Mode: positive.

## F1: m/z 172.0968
{87.045, 1000} C4H7O2+ (loss of C4H7NO) / {88.048, 47} / {89.072, 40} / {100.112, 32} / {101.060, 44} C5H9O2+ (loss of C3H5NO) / {111.044, 71} C6H7O2+ (loss of C2H7NO) / {129.055, 37} / {155.070, 73} C8H11O3+ (loss of NH3)
{172.097, 241} C8H14NO3+ (precursor)
Interpretation: Ion formula C8H14NO3+; adduct and structure open. Estimated probability 0.99. RT 207 s.

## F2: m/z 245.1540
{81.070, 223} C6H9+ / {87.045, 581} C4H7O2+ / {95.086, 270} C7H11+ / {101.060, 302} C5H9O2+ / {105.070, 259} C8H9+ / {117.070, 245} C9H9+ / {119.086, 236} C9H11+ / {129.072, 230}
{131.086, 398} C10H11+ / {143.087, 270} / {145.101, 257} C11H13+ / {157.101, 335} C12H13+ (loss of C4H8O2) / {159.117, 266} C12H15+ (loss of C4H6O2) / {185.133, 527} C14H17+ (loss of C2H4O2) / {199.148, 1000} C15H19+ (loss of CH2O2) / {200.154, 204}
{227.143, 277} C16H19O+ (loss of H2O) / {245.153, 890} C16H21O2+ (precursor)
Interpretation: Ion formula C16H21O2+; adduct and structure open. May be an in-source fragment. Estimated probability 0.99. RT 209 s.

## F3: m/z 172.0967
{86.061, 33} / {87.045, 1000} C4H7O2+ (loss of C4H7NO) / {88.048, 48} / {89.072, 48} / {101.060, 32} / {111.044, 59} C6H7O2+ (loss of C2H7NO) / {129.055, 41} C6H9O3+ (loss of C2H5N) / {131.086, 113}
{145.101, 42} / {155.070, 73} C8H11O3+ (loss of NH3) / {172.097, 248} C8H14NO3+ (precursor)
Interpretation: Ion formula C8H14NO3+; adduct and structure open. Estimated probability 0.99. RT 213 s.

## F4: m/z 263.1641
{81.070, 438} C6H9+ / {91.055, 325} C7H7+ / {93.070, 338} C7H9+ / {95.086, 447} C7H11+ / {105.070, 603} C8H9+ / {109.102, 444} C8H13+ / {117.070, 405} C9H9+ / {131.086, 451} C10H11+
{133.065, 376} C9H9O+ / {133.101, 701} C10H13+ / {143.086, 323} C11H11+ / {157.101, 363} C12H13+ / {159.117, 388} C12H15+ / {185.132, 468} C14H17+ (loss of C2H6O3) / {199.148, 1000} C15H19+ (loss of CH2O2 + H2O) / {217.159, 349} C15H21O+ (loss of CH2O2)
{245.154, 882} C16H21O2+ (loss of H2O) / {263.164, 449} C16H23O3+ (precursor)
Interpretation: Ion formula C16H23O3+; adduct and structure open. Estimated probability 1.00. RT 216 s.

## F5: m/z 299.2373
{81.070, 399} C6H9+ / {85.065, 384} C5H9O+ / {95.086, 207} C7H11+ / {131.086, 252} C10H11+ / {135.117, 198} C10H15+ / {147.117, 296} C11H15+ / {149.133, 217} C11H17+ / {159.117, 367} C12H15+
{161.132, 644} C12H17+ / {171.117, 263} C13H15+ / {175.148, 199} C13H19+ / {185.133, 180} C14H17+ / {189.127, 216} C13H17O+ / {199.148, 201} C15H19+ / {225.164, 177} C17H21+ (loss of C4H10O) / {281.226, 1000} C21H29+ (loss of H2O)
{282.230, 286} / {299.237, 558} C21H31O+ (precursor)
Interpretation: Level 4: C21H31O+. RT 216 s.

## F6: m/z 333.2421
{81.070, 78} C6H9+ / {95.086, 93} C7H11+ / {97.065, 856} C6H9O+ / {98.069, 62} / {107.086, 61} C8H11+ / {109.065, 407} C7H9O+ / {121.101, 69} C9H13+ / {145.101, 69} C11H13+
{159.117, 59} C12H15+ / {173.133, 70} C13H17+ / {175.148, 113} C13H19+ / {177.127, 77} C12H17O+ / {201.164, 155} C15H21+ / {253.195, 166} C19H25+ (loss of C2H8O3) / {271.205, 333} C19H27O+ (loss of C2H6O2) / {272.209, 82}
{297.221, 103} / {333.242, 1000} C21H33O3+ (precursor)
Interpretation: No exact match. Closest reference: Testosterone propionate, CCC(=O)OC1CCC2C3CC=C4CC(=O)CCC4(C)C3CCC12C ([M+H]+ 345.2424), shifted by -12.0000 (-C). That gives C21H32O3 ([M+H]+). The link is tentative. RT 216 s.

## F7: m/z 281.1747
{81.071, 1000} C6H9+ / {93.070, 480} C7H9+ / {95.086, 937} C7H11+ / {99.008, 422} C4H3O3+ / {99.081, 461} C6H11O+ / {105.070, 501} C8H9+ / {107.086, 320} C8H11+ / {117.070, 398} C9H9+
{119.086, 372} C9H11+ / {131.086, 392} C10H11+ / {133.065, 410} C9H9O+ / {133.101, 317} C10H13+ / {157.101, 363} / {159.117, 375} C12H15+ / {185.133, 419} C14H17+ (loss of C2H8O4) / {199.148, 693} C15H19+ (loss of CH6O4)
{217.159, 376} C15H21O+ (loss of CH2O2 + H2O) / {245.153, 594} C16H21O2+ (loss of 2 H2O)
Interpretation: Neutral formula C16H24O4 ([M+H]+); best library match 12,15-dihydroxy-7-methyl-8-oxabicyclo[11.3.0]hexadeca-2,10-dien-9-one, SMILES CC1CCCC=CC2CC(O)CC2C(O)C=CC(=O)O1. (Phenylpropanoids and polyketides > Macrolides and analogues). RT 218 s.

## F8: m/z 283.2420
{81.070, 159} C6H9+ / {95.086, 138} C7H11+ / {97.102, 202} C7H13+ / {109.101, 99} C8H13+ / {121.101, 82} C9H13+ / {123.117, 190} C9H15+ / {133.101, 157} C10H13+ / {135.117, 84} C10H15+
{145.101, 128} C11H13+ / {147.117, 164} C11H15+ / {149.133, 94} C11H17+ / {159.117, 312} C12H15+ / {161.132, 146} C12H17+ / {173.132, 207} C13H17+ / {175.148, 104} C13H19+ / {187.148, 297} C14H19+ (loss of C7H12)
{201.164, 187} C15H21+ (loss of C6H10) / {283.242, 1000} C21H31+ (precursor)
Interpretation: Ion formula C21H31+; adduct and structure open. Estimated probability 0.95. RT 219 s.
Candidates for C21H34O2 [M+H-2H2O]+, with the chance of each: C=CC1CCC2C3C(O)CC4CC(O)CCC4(C)C3CCC12C, p=11% | C=CC1CCC2C3CCC4CC(O)CCC4(C)C3CC(O)C12C, p=9% | something else, p=80%

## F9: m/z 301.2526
{81.070, 208} C6H9+ / {95.086, 226} C7H11+ / {109.102, 211} C8H13+ / {133.101, 269} C10H13+ / {135.117, 273} C10H15+ / {147.117, 354} C11H15+ / {149.133, 267} C11H17+ / {159.117, 274} C12H15+
{161.133, 391} C12H17+ / {165.127, 330} C11H17O+ / {173.132, 238} C13H17+ / {175.148, 255} C13H19+ / {187.148, 226} C14H19+ / {201.164, 184} C15H21+ / {257.226, 254} C19H29+ (loss of C2H4O) / {283.242, 1000} C21H31+ (loss of H2O)
{284.245, 278} / {301.252, 366} C21H33O+ (precursor)
Interpretation: Ion formula C21H33O+; adduct and structure open. Likely class: Steroids and steroid derivatives. Estimated probability 1.00. RT 219 s.

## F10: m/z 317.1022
{81.070, 37} / {97.065, 56} C6H9O+ / {109.065, 35} / {121.029, 1000} C7H5O2+ / {122.032, 74} / {123.117, 49} / {163.039, 35} / {179.070, 47} C10H11O3+
{181.049, 920} C9H9O4+ / {182.053, 102} / {299.091, 89} C17H15O5+ (loss of H2O) / {317.101, 165} C17H17O6+ (precursor)
Interpretation: Likely formula C17H16O6 ([M+H]+, ion C17H17O6+). Estimated probability 0.98. RT 220 s.
Candidates for C17H16O6 [M+H]+, with the chance of each: COc1cc(O)c(C(=O)CC(=O)c2ccc(O)cc2)c(OC)c1, p=13% | something else, p=87%

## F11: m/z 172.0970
{86.061, 37} / {87.045, 1000} C4H7O2+ (loss of C4H7NO) / {88.048, 46} / {89.071, 41} / {100.112, 35} / {101.060, 38} / {111.044, 64} C6H7O2+ (loss of C2H7NO) / {129.055, 43} C6H9O3+ (loss of C2H5N)
{155.070, 70} C8H11O3+ (loss of NH3) / {172.097, 261} C8H14NO3+ (precursor)
Interpretation: Ion formula C8H14NO3+; adduct and structure open. Estimated probability 0.99. RT 220 s.

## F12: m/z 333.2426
{81.070, 63} C6H9+ / {95.086, 74} C7H11+ / {97.065, 681} C6H9O+ / {98.068, 54} / {109.065, 534} C7H9O+ / {121.065, 48} C8H9O+ / {121.101, 56} C9H13+ / {123.081, 72} C8H11O+
{133.101, 48} C10H13+ / {173.132, 49} C13H17+ / {175.148, 60} C13H19+ / {201.164, 65} C15H21+ / {253.195, 72} C19H25+ (loss of C2H8O3) / {271.206, 96} C19H27O+ (loss of C2H6O2) / {297.221, 169} C21H29O+ (loss of 2 H2O) / {298.224, 57}
{315.232, 116} C21H31O2+ (loss of H2O) / {333.242, 1000} C21H33O3+ (precursor)
Interpretation: Ion formula C21H33O3+; adduct and structure open. Likely class: Steroids and steroid derivatives. Estimated probability 1.00. RT 222 s.

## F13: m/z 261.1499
{81.070, 175} C6H9+ / {91.055, 179} C7H7+ / {93.070, 190} C7H9+ / {95.086, 237} C7H11+ / {105.070, 212} C8H9+ / {107.086, 552} C8H11+ / {111.044, 327} C6H7O2+ / {131.086, 277} C10H11+
{145.101, 306} C11H13+ / {149.096, 175} C10H13O+ / {157.101, 168} C12H13+ / {173.132, 190} C13H17+ (loss of C3H4O3) / {183.117, 201} C14H15+ (loss of C2H6O3) / {197.132, 260} C15H17+ (loss of CH2O2 + H2O) / {201.127, 245} C14H17O+ (loss of C2H4O2) / {215.143, 458} C15H19O+ (loss of CH2O2)
{243.138, 506} C16H19O2+ (loss of H2O) / {261.149, 1000} C16H21O3+ (precursor)
Interpretation: Ion formula C16H21O3+; adduct and structure open. Estimated probability 1.00. RT 222 s.

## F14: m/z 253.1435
{87.045, 105} C4H7O2+ / {123.044, 324} C7H7O2+ / {149.060, 123} C9H9O2+ / {151.039, 41} C8H7O3+ / {161.060, 163} / {163.075, 49} C10H11O2+ (loss of C4H10O2) / {165.055, 67} C9H9O3+ (loss of C5H12O) / {172.097, 220}
{175.075, 81} C11H11O2+ (loss of C3H10O2) / {207.138, 44} C13H19O2+ (loss of CH2O2) / {217.122, 62} C14H17O2+ (loss of 2 H2O) / {235.133, 1000} C14H19O3+ (loss of H2O) / {236.136, 198} / {253.143, 391} C14H21O4+ (precursor)
Interpretation: Ion formula C14H21O4+; adduct and structure open. Estimated probability 0.99. RT 224 s.

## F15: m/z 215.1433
{95.086, 122} C7H11+ / {105.070, 164} C8H9+ / {117.070, 165} C9H9+ (loss of C6H10O) / {119.086, 166} C9H11+ (loss of C6H8O) / {129.070, 127} C10H9+ (loss of C5H10O) / {131.086, 323} C10H11+ (loss of C5H8O) / {133.101, 136} C10H13+ (loss of C5H6O) / {143.086, 121} C11H11+ (loss of C4H8O)
{145.101, 351} C11H13+ (loss of C4H6O) / {155.088, 153} / {157.101, 247} C12H13+ (loss of C3H6O) / {159.080, 139} C11H11O+ (loss of C4H8) / {169.101, 123} C13H13+ (loss of C2H6O) / {171.117, 260} C13H15+ (loss of C2H4O) / {173.133, 425} C13H17+ (loss of C2H2O) / {187.148, 351} C14H19+ (loss of CO)
{197.132, 336} C15H17+ (loss of H2O) / {215.143, 1000} C15H19O+ (precursor)
Interpretation: Ion formula C15H19O+; adduct and structure open. Estimated probability 1.00. May be an in-source fragment of F13. RT 224 s.

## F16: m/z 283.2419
{81.071, 366} C6H9+ / {95.086, 380} C7H11+ / {97.102, 239} C7H13+ / {107.086, 189} C8H11+ / {109.102, 244} C8H13+ / {121.101, 218} C9H13+ / {123.117, 205} C9H15+ / {133.101, 260} C10H13+
{135.117, 191} C10H15+ / {145.101, 254} C11H13+ / {147.119, 237} / {159.117, 360} C12H15+ / {161.133, 266} C12H17+ / {173.135, 232} / {187.148, 359} C14H19+ (loss of C7H12) / {201.164, 310} C15H21+ (loss of C6H10)
{224.201, 338} / {283.242, 1000} C21H31+ (precursor)
Interpretation: Ion formula C21H31+; adduct and structure open. Estimated probability 0.95. RT 225 s.
Candidates for C21H34O2 [M+H-2H2O]+, with the chance of each: C=CC1CCC2C3C(O)CC4CC(O)CCC4(C)C3CCC12C, p=11% | C=CC1CCC2C3CCC4CC(O)CCC4(C)C3CC(O)C12C, p=9% | something else, p=80%

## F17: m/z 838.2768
{109.029, 110} C6H5O2+ / {127.039, 65} C6H7O3+ / {145.028, 137} C9H5O2+ / {177.033, 33} / {177.055, 1000} C10H9O3+ / {178.058, 114} / {303.086, 157} C16H15O6+ / {515.155, 55} C26H27O11+
Interpretation: [M+NH4]+ of C38H44O20: Smiglaside C (Not validated), COc1cc(C=CC(=O)OCC2OC(CO)(OC3OC(COC(C)=O)C(OC(C)=O)C(O)C3OC(C)=O)C(OC(=O)C=Cc3ccc(O)c(OC)c3)C2O)ccc1O, or an isomer much like it. Likely class: Carboxylic acids and derivatives. Estimated probability 0.98. RT 228 s.
Candidates for C38H44O20 [M+NH4]+, with the chance of each: Smiglaside C (Not validated), COc1cc(C=CC(=O)OCC2OC(CO)(OC3OC(COC(C)=O)C(OC(C)=O)C(O)C3OC(C)=O)C(OC(=O)C=Cc3ccc(O)c(OC)c3)C2O)ccc1O, p=35% | COc1cc(C=CC(=O)OCC2OC(COC(C)=O)(OC3OC(COC(C)=O)C(O)C(O)C3O)C(OC(=O)C=Cc3ccc(O)c(OC)c3)C2OC(C)=O)ccc1O, p=3% | something else, p=62%

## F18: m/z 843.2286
{109.029, 55} C6H5O2+ / {112.110, 37} / {127.040, 53} C6H7O3+ / {145.030, 164} / {147.044, 349} C9H7O2+ / {162.056, 119} / {177.055, 841} C10H9O3+ / {208.065, 41}
{213.130, 71} / {291.138, 61} C20H19O2+ / {329.089, 83} / {343.079, 538} C16H16NaO7+ / {344.087, 43} / {475.037, 37} C17H15O16+ / {537.138, 274} / {538.146, 64}
{555.150, 55} / {843.230, 1000} C38H44NaO20+ (precursor)
Interpretation: Likely formula C38H44O20 ([M+Na]+, ion C38H44NaO20+). Likely class: Carboxylic acids and derivatives. Estimated probability 0.95. RT 229 s.
Candidates for C38H44O20 [M+Na]+, with the chance of each: Smiglaside C (Not validated), COc1cc(C=CC(=O)OCC2OC(CO)(OC3OC(COC(C)=O)C(OC(C)=O)C(O)C3OC(C)=O)C(OC(=O)C=Cc3ccc(O)c(OC)c3)C2O)ccc1O, p=24% | something else, p=76%

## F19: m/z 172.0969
{86.061, 31} / {87.045, 1000} C4H7O2+ (loss of C4H7NO) / {88.048, 51} / {89.071, 35} / {100.112, 42} C6H14N+ (loss of C2O3) / {109.102, 94} / {111.044, 56} C6H7O2+ (loss of C2H7NO) / {129.055, 31}
{155.070, 55} C8H11O3+ (loss of NH3) / {172.097, 229} C8H14NO3+ (precursor)
Interpretation: Ion formula C8H14NO3+; adduct and structure open. Estimated probability 0.99. RT 232 s.

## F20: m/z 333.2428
{81.071, 108} / {93.071, 74} C7H9+ / {95.087, 141} / {97.065, 972} C6H9O+ / {98.069, 76} / {109.065, 767} C7H9O+ / {121.103, 85} / {123.082, 77}
{133.101, 71} C10H13+ / {137.060, 112} C8H9O2+ / {145.103, 84} / {167.070, 143} C9H11O3+ / {201.164, 83} C15H21+ / {253.195, 72} C19H25+ (loss of C2H8O3) / {271.210, 71} / {297.221, 172} C21H29O+ (loss of 2 H2O)
{315.236, 72} / {333.242, 1000} C21H33O3+ (precursor)
Interpretation: Likely formula C21H32O3 ([M+H]+, ion C21H33O3+). Likely class: Steroids and steroid derivatives. Estimated probability 0.96. RT 237 s.
Candidates for C21H32O3 [M+H]+, with the chance of each: CC(O)C1(O)CCC2C3CCC4=CC(=O)CCC4(C)C3CCC21C, p=19% | CC(O)C1C(O)CC2C3CCC4=CC(=O)CCC4(C)C3CCC21C, p=8% | CC(O)C1CCC2C3CCC4=CC(=O)CCC4(C)C3CCC12CO, p=5% | something else, p=68%

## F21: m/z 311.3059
{83.086, 55} C6H11+ / {95.086, 13} C7H11+ / {97.102, 13} / {107.086, 42} C8H11+ / {109.101, 52} C8H13+ / {111.081, 29} C7H11O+ / {121.101, 13} C9H13+ / {123.117, 15} C9H15+
{149.132, 32} C11H17+ / {167.143, 235} C11H19O+ / {168.146, 32} / {252.232, 318} C16H30NO+ (loss of C3H9N) / {253.235, 68} / {311.305, 1000} C19H39N2O+ (precursor)
Interpretation: Ion formula C19H39N2O+; adduct and structure open. Estimated probability 0.95. RT 237 s.

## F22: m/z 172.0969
{87.045, 1000} C4H7O2+ (loss of C4H7NO) / {88.048, 52} / {89.071, 43} / {100.113, 56} C6H14N+ (loss of C2O3) / {101.060, 31} / {111.044, 58} C6H7O2+ (loss of C2H7NO) / {129.055, 34} / {155.070, 67} C8H11O3+ (loss of NH3)
{172.097, 225} C8H14NO3+ (precursor)
Interpretation: Ion formula C8H14NO3+; adduct and structure open. Estimated probability 0.99. RT 238 s.

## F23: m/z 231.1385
{87.045, 1000} C4H7O2+ / {91.055, 180} C7H7+ / {93.070, 142} C7H9+ / {95.086, 134} C7H11+ / {105.070, 165} C8H9+ / {107.086, 133} C8H11+ / {109.102, 118} C8H13+ / {131.086, 193} C10H11+
{143.086, 164} C11H11+ (loss of C4H8O2) / {145.101, 144} C11H13+ (loss of C4H6O2) / {149.060, 116} C9H9O2+ (loss of C6H10) / {157.103, 154} / {159.117, 275} C12H15+ (loss of C3H4O2) / {172.097, 561} / {185.133, 337} C14H17+ (loss of CH2O2) / {203.110, 112}
{213.127, 264} C15H17O+ (loss of H2O) / {231.138, 982} C15H19O2+ (precursor)
Interpretation: Ion formula C15H19O2+; adduct and structure open. Estimated probability 1.00. RT 240 s.

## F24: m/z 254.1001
{81.071, 31} / {87.045, 545} C4H7O2+ / {95.087, 46} / {101.061, 51} / {107.087, 46} / {119.087, 31} / {121.103, 33} / {172.097, 1000} C8H14NO3+ (loss of C2H3NaO2)
{173.101, 126} / {186.113, 121} C9H16NO3+ (loss of CHNaO2) / {191.146, 45} / {194.079, 59} C8H13NNaO3+ (loss of C2H4O2) / {209.157, 43} / {219.142, 31} / {237.152, 37} / {254.100, 145} C10H17NNaO5+ (precursor)
Interpretation: Likely formula C10H17NO5 ([M+Na]+, ion C10H17NNaO5+). Likely class: Carboxylic acids and derivatives. Another ion of the same compound would help confirm this. Estimated probability 0.91. RT 240 s.

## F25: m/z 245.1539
{81.070, 233} C6H9+ / {87.045, 452} C4H7O2+ / {91.055, 175} C7H7+ / {95.086, 216} C7H11+ / {101.060, 330} C5H9O2+ / {105.071, 242} / {117.070, 233} C9H9+ / {119.086, 249} C9H11+
{131.086, 413} C10H11+ / {143.087, 221} / {145.101, 251} C11H13+ / {157.104, 268} / {159.119, 223} / {172.097, 269} / {185.133, 341} C14H17+ (loss of C2H4O2) / {199.148, 957} C15H19+ (loss of CH2O2)
{227.147, 262} / {245.154, 1000} C16H21O2+ (precursor)
Interpretation: Ion formula C16H21O2+; adduct and structure open. May be an in-source fragment. Estimated probability 0.99. RT 243 s.

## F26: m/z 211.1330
{79.055, 244} C6H7+ / {81.034, 1000} C5H5O+ / {81.070, 303} C6H9+ / {83.050, 343} C5H7O+ / {83.086, 468} C6H11+ / {91.055, 270} C7H7+ / {93.071, 184} / {95.050, 397} C6H7O+
{95.086, 197} C7H11+ / {105.070, 194} C8H9+ / {119.086, 231} C9H11+ (loss of C3H8O3) / {130.086, 226} / {131.087, 182} / {147.117, 265} C11H15+ (loss of CH2O2 + H2O) / {157.101, 279} C12H13+ (loss of 3 H2O) / {175.112, 287} C12H15O+ (loss of 2 H2O)
{193.122, 683} C12H17O2+ (loss of H2O) / {211.136, 326} C12H19O3+ (precursor)
Interpretation: Ion formula C12H19O3+; adduct and structure open. Estimated probability 1.00. RT 244 s.
Candidates for C12H18O3 [M+H]+, with the chance of each: 2-furan-octanoic acid, O=C(O)CCCCCCCc1ccco1, p=30% | something else, p=70%

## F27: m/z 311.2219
{81.071, 151} / {83.086, 151} C6H11+ / {95.050, 164} C6H7O+ / {95.087, 194} / {97.102, 167} C7H13+ / {99.081, 232} C6H11O+ / {107.086, 178} C8H11+ / {109.102, 278} C8H13+
{125.096, 188} / {139.112, 269} C9H15O+ / {151.112, 206} C10H15O+ / {155.107, 144} / {163.114, 184} / {252.232, 185} / {275.201, 250} C18H27O2+ (loss of 2 H2O) / {293.211, 1000} C18H29O3+ (loss of H2O)
{294.215, 228} / {311.224, 141} C18H31O4+ (precursor)
Interpretation: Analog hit: FA 18:2;O | [M+H]+ | delta +13.9793 | +O -H2. Likely C18H30O4, observed as [M+H]+. The formula is firmer than the structure. RT 245 s.

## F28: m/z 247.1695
{81.071, 229} C6H9+ / {91.055, 219} C7H7+ / {95.086, 179} C7H11+ / {105.070, 150} C8H9+ / {117.070, 112} C9H9+ / {119.086, 366} C9H11+ / {121.101, 137} C9H13+ / {131.086, 257} C10H11+
{133.101, 223} C10H13+ / {145.101, 227} C11H13+ / {159.117, 168} C12H15+ (loss of C4H8O2) / {161.132, 139} C12H17+ (loss of C4H6O2) / {187.148, 110} C14H19+ (loss of C2H4O2) / {201.164, 1000} C15H21+ (loss of CH2O2) / {202.167, 197} / {229.159, 229} C16H21O+ (loss of H2O)
{231.138, 108} C15H19O2+ (loss of CH4) / {247.169, 384} C16H23O2+ (precursor)
Interpretation: Ion formula C16H23O2+; adduct and structure open. Estimated probability 1.00. RT 245 s.

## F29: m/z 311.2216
{81.071, 454} C6H9+ / {93.070, 261} C7H9+ / {95.086, 463} C7H11+ / {97.102, 265} C7H13+ / {99.081, 470} C6H11O+ / {107.086, 278} C8H11+ / {109.102, 615} C8H13+ / {125.096, 293} C8H13O+
{133.101, 254} C10H13+ / {139.112, 360} C9H15O+ / {141.127, 272} C9H17O+ / {151.114, 347} / {275.201, 304} C18H27O2+ (loss of 2 H2O) / {277.217, 406} / {293.211, 1000} C18H29O3+ (loss of H2O) / {294.190, 756}
{294.218, 257} C18H30O3+• / {295.232, 608}
Interpretation: Ion formula C18H31O4+; adduct and structure open. Estimated probability 0.99. RT 251 s.

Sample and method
Organism or sample type: Zea mays
Acquired on: Q-Exactive
Health: healthy
Method: Q-Exactive LC-MS/MS
Data set: 3D-Maize I
Tags: Maize, Metabolomics, LC-MS/MS
